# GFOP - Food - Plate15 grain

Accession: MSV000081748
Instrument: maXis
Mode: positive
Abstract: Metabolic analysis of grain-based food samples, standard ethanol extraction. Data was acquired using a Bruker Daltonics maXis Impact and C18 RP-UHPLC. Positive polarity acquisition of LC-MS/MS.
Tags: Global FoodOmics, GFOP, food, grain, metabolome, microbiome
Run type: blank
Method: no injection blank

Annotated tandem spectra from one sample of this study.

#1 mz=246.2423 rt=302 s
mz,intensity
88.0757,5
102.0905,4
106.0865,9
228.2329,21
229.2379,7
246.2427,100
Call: Ion formula C14H32NO2+; adduct and structure open.

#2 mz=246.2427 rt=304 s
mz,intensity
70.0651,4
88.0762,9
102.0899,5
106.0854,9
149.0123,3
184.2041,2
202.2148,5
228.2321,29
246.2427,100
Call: Ion formula C14H32NO2+; adduct and structure open.

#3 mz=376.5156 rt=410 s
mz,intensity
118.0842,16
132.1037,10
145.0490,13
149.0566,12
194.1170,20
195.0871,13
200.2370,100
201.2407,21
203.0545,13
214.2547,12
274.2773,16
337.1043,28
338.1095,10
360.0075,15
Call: Not annotated.
